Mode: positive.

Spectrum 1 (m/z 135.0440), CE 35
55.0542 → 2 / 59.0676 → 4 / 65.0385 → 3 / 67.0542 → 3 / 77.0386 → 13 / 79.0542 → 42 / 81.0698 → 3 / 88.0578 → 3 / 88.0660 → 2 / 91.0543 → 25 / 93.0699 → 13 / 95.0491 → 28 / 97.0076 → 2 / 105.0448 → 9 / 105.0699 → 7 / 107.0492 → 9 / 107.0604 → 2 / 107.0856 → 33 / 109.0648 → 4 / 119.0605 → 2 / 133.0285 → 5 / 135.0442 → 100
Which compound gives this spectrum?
Ion formula C8H7O2+; adduct and structure open. RT 6 s.
Ranked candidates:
- 2-(hydroxymethyl)benzoic acid, O=C(O)c1ccccc1CO as [M+H-H2O]+ 12%
- Phthalide, O=C1OCc2ccccc21 as [M+H]+ 5%
- none of these 83%
Peak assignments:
- 135.0442 C8H7O2+ (precursor)
- 107.0492 C7H7O+ (CO lost)
- 91.0543 C7H7+ (CO2 lost)
- 79.0542 C6H7+ (C2O2 lost)
- 77.0386 C6H5+ (C2H2O2 lost)
- 65.0385 C5H5+ (C3H2O2 lost)

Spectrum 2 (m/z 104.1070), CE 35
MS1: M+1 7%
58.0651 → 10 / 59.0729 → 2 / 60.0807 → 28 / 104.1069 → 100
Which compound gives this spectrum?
Ion formula C5H14NO+; adduct and structure open. Possibly formed in the source. RT 60 s.
Peak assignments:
- 104.1069 C5H14NO+ (precursor)
- 60.0807 C3H10N+ (C2H4O lost)
- 58.0651 C3H8N+ (C2H6O lost)

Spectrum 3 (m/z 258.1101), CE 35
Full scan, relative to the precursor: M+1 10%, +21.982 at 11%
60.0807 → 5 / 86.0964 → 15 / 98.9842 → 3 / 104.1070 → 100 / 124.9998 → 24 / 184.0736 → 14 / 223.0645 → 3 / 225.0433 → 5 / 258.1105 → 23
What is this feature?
Ion formula C8H21NO6P+; adduct and structure open. RT 63 s.
Peak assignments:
- 258.1105 C8H21NO6P+ (precursor)
- 184.0736 C5H15NO4P+ (C3H6O2 lost)
- 124.9998 C2H6O4P+ (C6H15NO2 lost)
- 104.1070 C5H14NO+ (C3H7O5P lost)
- 86.0964 C5H12N+ (C3H9O6P lost)
- 60.0807 C3H10N+ (C5H11O6P lost)

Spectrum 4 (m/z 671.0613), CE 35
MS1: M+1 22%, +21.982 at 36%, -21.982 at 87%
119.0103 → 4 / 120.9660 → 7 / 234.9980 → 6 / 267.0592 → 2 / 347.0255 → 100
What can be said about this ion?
Ion formula C18H26N4NaO18P2+; adduct and structure open. RT 87 s.

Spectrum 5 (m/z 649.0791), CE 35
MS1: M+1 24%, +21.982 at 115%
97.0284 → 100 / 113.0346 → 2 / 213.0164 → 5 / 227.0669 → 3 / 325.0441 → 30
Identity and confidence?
Ion formula C18H27N4O18P2+; adduct and structure open. Likely class: Pyrimidine nucleotides. RT 87 s.
Ranked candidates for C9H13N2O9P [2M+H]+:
- Uridine monophosphate, O=c1nc(O)ccn1C1OC(COP(=O)(O)O)C(O)C1O 30%
- O=c1cc[nH]c(=O)n1C1OC(CO)C(O)C1OP(=O)(O)O 3%
- none of these 67%
Peak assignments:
- 97.0284 C5H5O2+

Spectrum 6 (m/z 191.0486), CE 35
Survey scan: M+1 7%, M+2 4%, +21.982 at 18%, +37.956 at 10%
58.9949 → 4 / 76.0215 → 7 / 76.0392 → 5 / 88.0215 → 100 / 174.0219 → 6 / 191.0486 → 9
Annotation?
Likely formula C6H10N2O3S ([M+H]+, ion C6H11N2O3S+). Likely class: Carboxylic acids and derivatives. RT 90 s.
Ranked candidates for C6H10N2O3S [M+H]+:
- 2-[[(4R)-1,3-thiazolidine-4-carbonyl]amino]acetic acid, O=C(O)CNC(=O)C1CSCN1 (in silico) 19%
- none of these 81%
Peak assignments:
- 191.0486 C6H11N2O3S+ (precursor)
- 174.0219 C6H8NO3S+ (NH3 lost)
- 88.0215 C3H6NS+ (C3H5NO3 lost)
- 76.0392 C2H6NO2+ (C4H5NOS lost)
- 76.0215 C2H6NS+ (C4H5NO3 lost)

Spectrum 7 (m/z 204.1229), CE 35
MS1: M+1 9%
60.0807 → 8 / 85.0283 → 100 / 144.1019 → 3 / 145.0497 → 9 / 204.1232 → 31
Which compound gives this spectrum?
Ion formula C9H18NO4+; adduct and structure open. RT 94 s.
Peak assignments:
- 204.1232 C9H18NO4+ (precursor)
- 145.0497 C6H9O4+ (C3H9N lost)
- 85.0283 C4H5O2+ (C5H13NO2 lost)
- 60.0807 C3H10N+ (C6H8O4 lost)

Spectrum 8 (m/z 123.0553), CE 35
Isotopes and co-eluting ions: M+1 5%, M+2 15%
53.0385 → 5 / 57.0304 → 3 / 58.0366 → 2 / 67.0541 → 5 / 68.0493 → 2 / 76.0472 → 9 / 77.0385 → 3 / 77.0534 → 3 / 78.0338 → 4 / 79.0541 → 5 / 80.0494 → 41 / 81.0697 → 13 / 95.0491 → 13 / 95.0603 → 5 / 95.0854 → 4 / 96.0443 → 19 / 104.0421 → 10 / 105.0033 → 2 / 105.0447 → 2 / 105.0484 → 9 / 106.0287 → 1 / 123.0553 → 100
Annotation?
Likely formula C6H6N2O ([M+H]+, ion C6H7N2O+). RT 162 s.
Ranked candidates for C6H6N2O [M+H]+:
- Nicotinamide, NC(=O)c1cccnc1 38%
- Isonicotinamide, NC(=O)c1ccncc1 6%
- none of these 56%
Peak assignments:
- 123.0553 C6H7N2O+ (precursor)
- 96.0443 C5H6NO+ (HCN lost)
- 95.0603 C5H7N2+ (CO lost)
- 80.0494 C5H6N+ (HNCO lost)
- 78.0338 C5H4N+ (CH3NO lost)
- 68.0493 C4H6N+ (C2HNO lost)
- 67.0541 C5H7+ (CN2O lost)
- 53.0385 C4H5+ (C2H2N2O lost)

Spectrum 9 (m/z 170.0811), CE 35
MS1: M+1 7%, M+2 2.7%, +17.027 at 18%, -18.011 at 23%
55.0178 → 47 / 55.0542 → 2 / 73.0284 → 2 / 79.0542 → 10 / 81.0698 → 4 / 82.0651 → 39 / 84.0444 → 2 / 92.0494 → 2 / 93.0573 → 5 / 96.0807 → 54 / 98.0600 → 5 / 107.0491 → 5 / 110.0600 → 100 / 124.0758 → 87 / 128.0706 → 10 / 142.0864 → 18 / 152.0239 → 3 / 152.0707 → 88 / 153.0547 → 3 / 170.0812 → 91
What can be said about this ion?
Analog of Alaremycin 2 (CC(=O)NC(C)C(=O)CCC(=O)O); mass difference -18.0106, -H2O. (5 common, 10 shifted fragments) Ion formula C8H12NO3+. Treat the relationship as a lead only. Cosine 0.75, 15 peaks. RT 194 s.
Peak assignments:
- 170.0812 C8H12NO3+ (precursor)
- 152.0707 C8H10NO2+ (H2O lost)
- 142.0864 C7H12NO2+ (CO lost)
- 128.0706 C6H10NO2+ (C2H2O lost)
- 124.0758 C7H10NO+ (CH2O2 lost)
- 110.0600 C6H8NO+ (C2H4O2 lost)
- 92.0494 C6H6N+ (C2H6O3 lost)
- 82.0651 C5H8N+ (C3H4O3 lost)
- 55.0542 C4H7+ (C4H5NO3 lost)
- 55.0178 C3H3O+ (C5H9NO2 lost)

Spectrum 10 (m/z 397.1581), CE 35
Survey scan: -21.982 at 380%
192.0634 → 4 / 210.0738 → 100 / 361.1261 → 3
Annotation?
Ion formula C16H26N2NaO8+; adduct and structure open. RT 196 s.
Peak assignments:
- 210.0738 C8H13NNaO4+ (C8H13NO4 lost)

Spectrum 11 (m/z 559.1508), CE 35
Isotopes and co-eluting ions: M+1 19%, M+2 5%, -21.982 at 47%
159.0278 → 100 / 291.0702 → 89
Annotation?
Ion formula C20H24N8NaO10+; adduct and structure open. Likely class: Purine nucleosides. RT 237 s.

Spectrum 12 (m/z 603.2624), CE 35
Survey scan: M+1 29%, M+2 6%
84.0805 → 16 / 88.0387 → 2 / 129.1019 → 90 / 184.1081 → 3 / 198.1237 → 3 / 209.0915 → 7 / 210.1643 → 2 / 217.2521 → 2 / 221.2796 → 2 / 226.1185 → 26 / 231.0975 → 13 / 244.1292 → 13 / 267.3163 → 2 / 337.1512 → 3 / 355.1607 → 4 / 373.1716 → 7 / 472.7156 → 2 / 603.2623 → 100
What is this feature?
Likely formula C24H38N6O12 ([M+H]+, ion C24H39N6O12+). RT 237 s.
Ranked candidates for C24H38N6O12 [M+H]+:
- NCCCCC(NC(=O)C(N)CC(=O)O)C(=O)NC(CCC(=O)O)C(=O)N1CCCC1C(=O)NC(CC(=O)O)C(=O)O (in silico) 10%
- none of these 90%
Peak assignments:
- 603.2623 C24H39N6O12+ (precursor)
- 244.1292 C10H18N3O4+
- 231.0975 C9H15N2O5+
- 226.1185 C10H16N3O3+
- 209.0915 C10H13N2O3+
- 129.1019 C6H13N2O+
- 84.0805 C5H10N+

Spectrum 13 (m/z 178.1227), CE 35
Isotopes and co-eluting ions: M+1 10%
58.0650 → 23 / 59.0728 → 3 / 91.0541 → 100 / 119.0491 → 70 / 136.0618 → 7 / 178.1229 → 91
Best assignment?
Ion formula C11H16NO+; adduct and structure open. RT 241 s.
Ranked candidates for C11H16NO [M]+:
- (3-formylphenyl)methyl-trimethylazanium, C[N+](C)(C)Cc1cccc(C=O)c1 34%
- (2-formylphenyl)methyl-trimethylazanium, C[N+](C)(C)Cc1ccccc1C=O 27%
- trimethyl(phenacyl)azanium, C[N+](C)(C)CC(=O)c1ccccc1 16%
- (4-formylphenyl)methyl-trimethylazanium, C[N+](C)(C)Cc1ccc(C=O)cc1 4%
- none of these 19%
Peak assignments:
- 178.1229 C11H16NO+ (precursor)
- 119.0491 C8H7O+ (C3H9N lost)
- 91.0541 C7H7+ (C4H9NO lost)
- 58.0650 C3H8N+ (C8H8O lost)

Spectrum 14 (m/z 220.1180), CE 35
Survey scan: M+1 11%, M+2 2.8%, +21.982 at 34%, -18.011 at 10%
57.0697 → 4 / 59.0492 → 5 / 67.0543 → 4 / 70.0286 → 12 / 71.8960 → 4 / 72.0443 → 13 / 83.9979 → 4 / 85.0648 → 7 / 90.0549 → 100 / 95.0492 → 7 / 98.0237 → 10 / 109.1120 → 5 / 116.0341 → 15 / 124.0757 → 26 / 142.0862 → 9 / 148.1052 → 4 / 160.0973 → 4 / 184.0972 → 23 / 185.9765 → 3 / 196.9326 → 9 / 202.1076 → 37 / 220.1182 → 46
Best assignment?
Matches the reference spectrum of pantothenic acid. Formula C9H17NO5, ion [M+H]+, structure CC(C)(CO)C(O)C(=O)NCCC(=O)O. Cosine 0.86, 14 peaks. RT 258 s.
Peak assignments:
- 220.1182 C9H18NO5+ (precursor)
- 202.1076 C9H16NO4+ (H2O lost)
- 184.0972 C9H14NO3+ (2 H2O lost)
- 160.0973 C7H14NO3+ (C2H4O2 lost)
- 142.0862 C7H12NO2+ (C2H6O3 lost)
- 124.0757 C7H10NO+ (C2H8O4 lost)
- 116.0341 C4H6NO3+ (C5H12O2 lost)
- 98.0237 C4H4NO2+ (C5H14O3 lost)
- 95.0492 C6H7O+ (C3H11NO4 lost)
- 90.0549 C3H8NO2+ (C6H10O3 lost)
- 85.0648 C5H9O+ (C4H9NO4 lost)
- 72.0443 C3H6NO+ (C6H12O4 lost)
- 70.0286 C3H4NO+ (C6H14O4 lost)
- 67.0543 C5H7+ (C4H11NO5 lost)
- 59.0492 C3H7O+ (C6H11NO4 lost)
- 57.0697 C4H9+ (C5H9NO5 lost)

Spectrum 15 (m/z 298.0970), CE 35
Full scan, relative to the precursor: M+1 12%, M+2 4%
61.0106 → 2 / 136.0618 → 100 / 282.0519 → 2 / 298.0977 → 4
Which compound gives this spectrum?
Level 2: 5'-methylthioadenosine | C11H15N5O3S | [M+H]+ | CSCC1OC(n2cnc3c(N)ncnc32)C(O)C1O. RT 262 s.
Peak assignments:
- 298.0977 C11H16N5O3S+ (precursor)
- 136.0618 C5H6N5+ protonated adenine
- 61.0106 C2H5S+

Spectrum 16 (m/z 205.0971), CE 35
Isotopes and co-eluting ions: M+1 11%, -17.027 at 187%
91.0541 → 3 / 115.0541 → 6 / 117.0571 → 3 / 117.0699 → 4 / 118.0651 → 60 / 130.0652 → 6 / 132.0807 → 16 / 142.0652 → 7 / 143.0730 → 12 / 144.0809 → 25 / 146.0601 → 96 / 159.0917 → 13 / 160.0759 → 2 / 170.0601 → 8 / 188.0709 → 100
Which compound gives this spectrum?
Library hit: Tryptophan; C11H12N2O2; [M+H]+; NC(Cc1c[nH]c2ccccc12)C(=O)O. RT 271 s.
Peak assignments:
- 188.0709 C11H10NO2+ (NH3 lost)
- 170.0601 C11H8NO+ (H2O + NH3 lost)
- 160.0759 C10H10NO+ (CH3NO lost)
- 159.0917 C10H11N2+ tryptophan immonium
- 146.0601 C9H8NO+ (C2H5NO lost)
- 144.0809 C10H10N+ (CH3NO2 lost)
- 143.0730 C10H9N+•
- 142.0652 C10H8N+ (CH5NO2 lost)
- 132.0807 C9H10N+ (C2H3NO2 lost)
- 130.0652 C9H8N+ indolylmethyl (quinolinium)
- 118.0651 C8H8N+ (C3H5NO2 lost)
- 117.0699 C9H9+ (C2H4N2O2 lost)
- 115.0541 C9H7+ (C2H6N2O2 lost)
- 91.0541 C7H7+ (C4H6N2O2 lost)

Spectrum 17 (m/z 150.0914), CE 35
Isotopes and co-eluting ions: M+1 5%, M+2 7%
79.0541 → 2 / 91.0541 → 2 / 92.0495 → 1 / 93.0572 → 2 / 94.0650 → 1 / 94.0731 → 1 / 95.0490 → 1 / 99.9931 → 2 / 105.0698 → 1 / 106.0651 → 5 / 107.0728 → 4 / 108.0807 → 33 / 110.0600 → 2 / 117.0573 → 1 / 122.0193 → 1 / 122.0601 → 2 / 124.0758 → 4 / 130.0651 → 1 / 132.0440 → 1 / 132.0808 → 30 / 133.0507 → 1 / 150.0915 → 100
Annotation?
Likely formula C9H11NO ([M+H]+, ion C9H12NO+). RT 287 s.
Peak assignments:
- 150.0915 C9H12NO+ (precursor)
- 132.0808 C9H10N+ (H2O lost)
- 124.0758 C7H10NO+ (C2H2 lost)
- 122.0601 C7H8NO+ (C2H4 lost)
- 110.0600 C6H8NO+ (C3H4 lost)
- 108.0807 C7H10N+ (C2H2O lost)
- 107.0728 C7H9N+•
- 106.0651 C7H8N+ (C2H4O lost)
- 105.0698 C8H9+ (CH3NO lost)
- 91.0541 C7H7+ (C2H5NO lost)
- 79.0541 C6H7+ (C3H5NO lost)

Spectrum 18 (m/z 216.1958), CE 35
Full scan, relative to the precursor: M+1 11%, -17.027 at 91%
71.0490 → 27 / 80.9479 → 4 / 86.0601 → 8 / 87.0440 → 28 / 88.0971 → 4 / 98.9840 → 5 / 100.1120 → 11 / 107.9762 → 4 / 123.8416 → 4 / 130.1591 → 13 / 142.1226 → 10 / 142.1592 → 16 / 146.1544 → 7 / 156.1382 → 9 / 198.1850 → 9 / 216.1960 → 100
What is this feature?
Ion formula C12H26NO2+; adduct and structure open. RT 310 s.
Peak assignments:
- 216.1960 C12H26NO2+ (precursor)
- 198.1850 C12H24NO+ (H2O lost)
- 156.1382 C9H18NO+ (C3H8O lost)
- 146.1544 C8H20NO+ (C4H6O lost)
- 142.1592 C9H20N+ (C3H6O2 lost)
- 142.1226 C8H16NO+ (C4H10O lost)
- 130.1591 C8H20N+ (C4H6O2 lost)
- 100.1120 C6H14N+ (C6H12O2 lost)
- 87.0440 C4H7O2+ (C8H19N lost)
- 86.0601 C4H8NO+ (C8H18O lost)
- 71.0490 C4H7O+ (C8H19NO lost)

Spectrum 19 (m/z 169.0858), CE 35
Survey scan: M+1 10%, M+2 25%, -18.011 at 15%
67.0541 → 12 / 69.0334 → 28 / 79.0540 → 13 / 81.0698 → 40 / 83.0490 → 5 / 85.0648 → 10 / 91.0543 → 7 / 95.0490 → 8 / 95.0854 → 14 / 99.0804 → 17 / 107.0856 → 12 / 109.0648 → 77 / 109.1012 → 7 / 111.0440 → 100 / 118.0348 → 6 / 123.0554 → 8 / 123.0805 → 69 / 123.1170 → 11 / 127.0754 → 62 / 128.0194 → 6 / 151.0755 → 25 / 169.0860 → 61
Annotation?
Ion formula C9H13O3+; adduct and structure open. RT 317 s.
Ranked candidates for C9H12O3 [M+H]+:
- 3-methyl-2-(3-oxobutyl)-2H-furan-5-one, CC(=O)CCC1OC(=O)C=C1C 18%
- Epoxyoxophorone, CC1(C)CC(=O)C2OC2(C)C1=O 4%
- 2-(3-oxobutyl)cyclopentane-1,3-dione, CC(=O)CCC1C(=O)CCC1=O 3%
- CC(=O)CCC1=C(C)COC1=O (in silico) 3%
- none of these 72%
Peak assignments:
- 169.0860 C9H13O3+ (precursor)
- 151.0755 C9H11O2+ (H2O lost)
- 127.0754 C7H11O2+ (C2H2O lost)
- 123.0805 C8H11O+ (CH2O2 lost)
- 111.0440 C6H7O2+ (C3H6O lost)
- 109.0648 C7H9O+ (C2H4O2 lost)
- 107.0856 C8H11+ (CH2O3 lost)
- 99.0804 C6H11O+ (C3H2O2 lost)
- 95.0854 C7H11+ (C2H2O3 lost)
- 95.0490 C6H7O+ (C3H6O2 lost)
- 91.0543 C7H7+ (C2H6O3 lost)
- 85.0648 C5H9O+ (C4H4O2 lost)
- 83.0490 C5H7O+ (C4H6O2 lost)
- 81.0698 C6H9+ (C3H4O3 lost)
- 79.0540 C6H7+ (C3H6O3 lost)
- 69.0334 C4H5O+ (C5H8O2 lost)
- 67.0541 C5H7+ (C4H6O3 lost)

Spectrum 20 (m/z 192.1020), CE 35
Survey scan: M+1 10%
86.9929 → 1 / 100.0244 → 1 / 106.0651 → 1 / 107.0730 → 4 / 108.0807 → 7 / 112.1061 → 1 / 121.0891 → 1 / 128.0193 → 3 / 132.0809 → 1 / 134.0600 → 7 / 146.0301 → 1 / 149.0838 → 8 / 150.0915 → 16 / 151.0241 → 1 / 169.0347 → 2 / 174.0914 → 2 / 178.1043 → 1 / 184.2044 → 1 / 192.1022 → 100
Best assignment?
Ion formula C11H14NO2+; adduct and structure open. Likely class: Pyridines and derivatives. RT 320 s.
Peak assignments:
- 192.1022 C11H14NO2+ (precursor)
- 174.0914 C11H12NO+ (H2O lost)
- 150.0915 C9H12NO+ (C2H2O lost)
- 149.0838 C9H11NO+•
- 134.0600 C8H8NO+ (C3H6O lost)
- 132.0809 C9H10N+ (C2H4O2 lost)
- 108.0807 C7H10N+ (C4H4O2 lost)
- 107.0730 C7H9N+•
- 106.0651 C7H8N+ (C4H6O2 lost)

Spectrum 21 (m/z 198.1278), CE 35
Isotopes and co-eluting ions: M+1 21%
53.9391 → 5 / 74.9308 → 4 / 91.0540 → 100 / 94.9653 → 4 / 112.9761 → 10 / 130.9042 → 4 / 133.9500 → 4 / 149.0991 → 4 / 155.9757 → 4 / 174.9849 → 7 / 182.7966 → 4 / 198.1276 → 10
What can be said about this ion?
Ion formula C14H16N+; adduct and structure open. RT 324 s.
Peak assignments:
- 198.1276 C14H16N+ (precursor)
- 91.0540 C7H7+ (C7H9N lost)

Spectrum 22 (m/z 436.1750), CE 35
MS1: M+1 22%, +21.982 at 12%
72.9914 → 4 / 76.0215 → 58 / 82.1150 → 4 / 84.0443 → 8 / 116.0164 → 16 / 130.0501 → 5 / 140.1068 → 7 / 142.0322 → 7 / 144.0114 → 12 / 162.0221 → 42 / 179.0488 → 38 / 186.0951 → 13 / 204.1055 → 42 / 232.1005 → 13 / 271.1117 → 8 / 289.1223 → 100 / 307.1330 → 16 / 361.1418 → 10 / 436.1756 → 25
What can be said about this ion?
Likely formula C17H29N3O8S ([M+H]+, ion C17H30N3O8S+). Likely class: Carboxylic acids and derivatives. RT 328 s.
Ranked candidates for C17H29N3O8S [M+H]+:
- CCCC(O)C(CC=O)SCC(NC(=O)CCC(N)C(=O)O)C(=O)NCC(=O)O 30%
- CCCCCC(O)C(=O)NC(CCC(=O)NC(CS)C(=O)NCC(=O)O)C(=O)O (in silico) 3%
- none of these 67%
Peak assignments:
- 436.1756 C17H30N3O8S+ (precursor)
- 361.1418 C15H25N2O6S+ (C2H5NO2 lost)
- 307.1330 C12H23N2O5S+ (C5H7NO3 lost)
- 289.1223 C12H21N2O4S+ (C5H9NO4 lost)
- 271.1117 C12H19N2O3S+ (C5H11NO5 lost)
- 232.1005 C10H18NO3S+
- 204.1055 C9H18NO2S+
- 186.0951 C9H16NOS+
- 162.0221 C5H8NO3S+
- 144.0114 C5H6NO2S+
- 142.0322 C6H8NOS+
- 140.1068 C8H14NO+
- 130.0501 C5H8NO3+
- 116.0164 C4H6NOS+
- 84.0443 C4H6NO+
- 76.0215 C2H6NS+
- 72.9914 C2HO3+

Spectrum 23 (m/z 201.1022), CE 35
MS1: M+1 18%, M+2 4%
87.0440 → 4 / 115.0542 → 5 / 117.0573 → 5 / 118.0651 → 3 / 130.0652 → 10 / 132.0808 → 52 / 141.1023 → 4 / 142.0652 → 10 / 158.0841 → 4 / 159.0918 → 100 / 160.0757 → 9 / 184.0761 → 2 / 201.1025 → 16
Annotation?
Ion formula C12H13N2O+; adduct and structure open. RT 340 s.
Peak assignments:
- 201.1025 C12H13N2O+ (precursor)
- 160.0757 C10H10NO+ (C2H3N lost)
- 159.0918 C10H11N2+ (C2H2O lost)
- 142.0652 C10H8N+ (C2H5NO lost)
- 132.0808 C9H10N+ (C3H3NO lost)
- 130.0652 C9H8N+ (C3H5NO lost)
- 115.0542 C9H7+ (C3H6N2O lost)

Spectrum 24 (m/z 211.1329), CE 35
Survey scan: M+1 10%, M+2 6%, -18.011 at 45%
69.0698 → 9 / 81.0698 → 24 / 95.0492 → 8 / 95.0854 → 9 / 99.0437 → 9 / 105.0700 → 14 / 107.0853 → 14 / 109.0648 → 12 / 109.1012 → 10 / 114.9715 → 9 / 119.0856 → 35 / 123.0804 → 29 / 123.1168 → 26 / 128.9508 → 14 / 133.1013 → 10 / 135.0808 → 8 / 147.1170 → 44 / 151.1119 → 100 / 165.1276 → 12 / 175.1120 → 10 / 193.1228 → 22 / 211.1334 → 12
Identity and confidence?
Likely formula C12H18O3 ([M+H]+, ion C12H19O3+). RT 345 s.
Ranked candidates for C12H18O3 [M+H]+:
- Jasmonic acid, CCC=CCC1C(=O)CCC1CC(=O)O 21%
- CCCc1oc(CCC(=O)O)c(C)c1C (in silico) 9%
- none of these 70%
Peak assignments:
- 211.1334 C12H19O3+ (precursor)
- 193.1228 C12H17O2+ (H2O lost)
- 175.1120 C12H15O+ (2 H2O lost)
- 165.1276 C11H17O+ (CH2O2 lost)
- 151.1119 C10H15O+ (C2H4O2 lost)
- 147.1170 C11H15+ (CH2O2 + H2O lost)
- 135.0808 C9H11O+ (C3H8O2 lost)
- 133.1013 C10H13+ (C2H6O3 lost)
- 123.1168 C9H15+ (C3H4O3 lost)
- 123.0804 C8H11O+ (C4H8O2 lost)
- 119.0856 C9H11+ (C3H8O3 lost)
- 109.1012 C8H13+ (C4H6O3 lost)
- 109.0648 C7H9O+ (C5H10O2 lost)
- 107.0853 C8H11+ (C4H8O3 lost)
- 105.0700 C8H9+ (C4H10O3 lost)
- 99.0437 C5H7O2+ (C7H12O lost)
- 95.0854 C7H11+ (C5H8O3 lost)
- 95.0492 C6H7O+ (C6H12O2 lost)
- 81.0698 C6H9+ (C6H10O3 lost)
- 69.0698 C5H9+ (C7H10O3 lost)

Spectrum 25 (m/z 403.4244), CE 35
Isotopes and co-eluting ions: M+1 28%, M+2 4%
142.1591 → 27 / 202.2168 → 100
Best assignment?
Likely formula C12H27NO ([2M+H]+, ion C24H55N2O2+). Another ion of the same compound would help confirm this. RT 366 s.
Peak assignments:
- 202.2168 C12H28NO+
- 142.1591 C9H20N+

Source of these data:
Species: Homo sapiens
Instrument: Thermo Orbitrap Fusion Lumos Tribrid
Method: reversed-phase positive mode
Clinical group: leukemia
Material: pre-infusion CD19 CAR-T cells
Sample: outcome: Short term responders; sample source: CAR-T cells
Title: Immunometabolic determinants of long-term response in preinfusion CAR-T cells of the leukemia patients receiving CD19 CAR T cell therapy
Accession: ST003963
